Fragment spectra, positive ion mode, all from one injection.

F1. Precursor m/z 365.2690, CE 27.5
365.2690: 100 <precursor>, 139.0391: 62 <C7H7O3+>, 155.0340: 40 <C7H7O4+>, 165.0549: 17 <C9H9O3+>, 137.0599: 12 <C8H9O2+>
123.0444: 10 <C7H7O2+>, 127.0393: 9 <C6H7O3+>, 81.0706: 7 <C6H9+>, 57.0708: 6 <C4H9+>, 67.0551: 5 <C5H7+>
95.0861: 5 <C7H11+>, 55.0552: 5 <C4H7+>, 69.0707: 4 <C5H9+>, 153.0548: 4 <C8H9O3+>
ID: The ion is C22H37O4+. Likely class: Organooxygen compounds. (p = 0.99).

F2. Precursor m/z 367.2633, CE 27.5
119.0858: 100 <C9H11+>, 105.0703: 90 <C8H9+>, 93.0705: 78 <C7H9+>, 145.1013: 71 <C11H13+>, 81.0706: 66 <C6H9+>
107.0860: 61 <C8H11+>, 91.0548: 58 <C7H7+>, 133.1013: 56 <C10H13+>, 121.1015: 54 <C9H13+>, 131.0858: 54 <C10H11+>
157.1013: 51 <C12H13+>, 95.0861: 50 <C7H11+>, 143.0855: 45 <C11H11+>, 109.1016: 43 <C8H13+>
ID: The ion is C25H35O2+. Likely class: Prenol lipids. (p = 0.99).

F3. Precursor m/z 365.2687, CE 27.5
365.2688: 100 <precursor>, 167.0704: 48 <C9H11O3+>, 183.0657: 17 <C9H11O4+>, 151.0755: 13 <C9H11O2+>, 193.0860: 9 <C11H13O3+>
175.0756: 8 <C11H11O2+>, 67.0551: 6 <C5H7+>, 57.0707: 6 <C4H9+>, 81.0706: 5 <C6H9+>, 147.0805: 5 <C10H11O+>
165.0911: 5 <C10H13O2+>, 95.0862: 5 <C7H11+>, 139.0753: 5 <C8H11O2+>, 69.0706: 4 <C5H9+>
ID: The ion is C22H37O4+. (p = 0.98).

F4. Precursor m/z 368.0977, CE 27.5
206.0449: 100 <C10H8NO4+>, 178.0500: 67 <C9H8NO3+>, 132.0446: 8 <C8H6NO+>, 85.0291: 7 <C4H5O2+>, 69.0343: 4
206.0999: 3, 97.0289: 3
ID: The ion is C16H18NO9+. (p = 1.00).

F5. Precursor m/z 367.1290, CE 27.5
147.0442: 100 <C9H7O2+>, 119.0495: 25 <C8H7O+>, 203.0817: 13 <C11H11N2O2+>, 91.0549: 11 <C7H7+>, 157.0762: 4 <C10H9N2+>
130.0652: 3, 175.0866: 3, 221.0925: 2, 187.1116: 2
ID: C20H19N2O5+; most likely C20H18N2O5 as [M+H]+. No structure assigned. (p = 0.97).
Ranked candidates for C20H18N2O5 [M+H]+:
- 9% O=C(O)C1CC2(O)c3ccccc3NC2N1C(=O)C=Cc1ccc(O)cc1 (in silico)
- 8% O=C(C=Cc1ccc(O)cc1)NC(Cc1c[nH]c2ccc(O)cc12)C(=O)O
- 83% other

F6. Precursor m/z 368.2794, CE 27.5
72.0452: 100 <C3H6NO+>, 202.1803: 95 <C11H24NO2+>, 184.1698: 63 <C11H22NO+>, 280.1906: 42 <C16H26NO3+>, 123.0443: 21 <C7H7O2+>
167.1069: 16 <C10H15O2+>, 131.0858: 16 <C10H11+>, 93.0704: 15 <C7H9+>, 149.0962: 14 <C10H13O+>, 97.0289: 12 <C5H5O2+>
121.1015: 11 <C9H13+>, 81.0705: 10 <C6H9+>, 114.0917: 10 <C6H12NO+>, 79.0550: 10 <C6H7+>
ID: The ion is C21H38NO4+. (p = 0.99).

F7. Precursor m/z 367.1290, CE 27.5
147.0441: 100 <C9H7O2+>, 119.0495: 26 <C8H7O+>, 203.0816: 13 <C11H11N2O2+>, 91.0548: 10 <C7H7+>, 157.0762: 4 <C10H9N2+>
130.0654: 3, 175.0870: 3, 221.0920: 3
ID: C20H19N2O5+; most likely C20H18N2O5 as [M+H]+. No structure assigned. (p = 0.97).
Ranked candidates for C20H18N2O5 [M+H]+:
- 9% O=C(O)C1CC2(O)c3ccccc3NC2N1C(=O)C=Cc1ccc(O)cc1 (in silico)
- 8% O=C(C=Cc1ccc(O)cc1)NC(Cc1c[nH]c2ccc(O)cc12)C(=O)O
- 83% other

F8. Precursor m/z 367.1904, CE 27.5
367.1904: 100 <precursor>, 219.0653: 99 <C12H11O4+>, 206.0575: 26 <C11H10O4+•>, 167.0340: 25 <C8H7O4+>, 204.0418: 22 <C11H8O4+•>
91.0548: 13 <C7H7+>, 79.0549: 9 <C6H7+>, 105.0703: 9 <C8H9+>, 67.0551: 8 <C5H7+>, 220.0725: 8
81.0706: 8 <C6H9+>, 245.0813: 7 <C14H13O4+>, 119.0858: 6 <C9H11+>, 93.0706: 6 <C7H9+>
ID: Tentative composition C23H27O4+. (p = 0.77).

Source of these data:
Study organism: Syzygium hancei
MS platform: Q Exactive
Dataset: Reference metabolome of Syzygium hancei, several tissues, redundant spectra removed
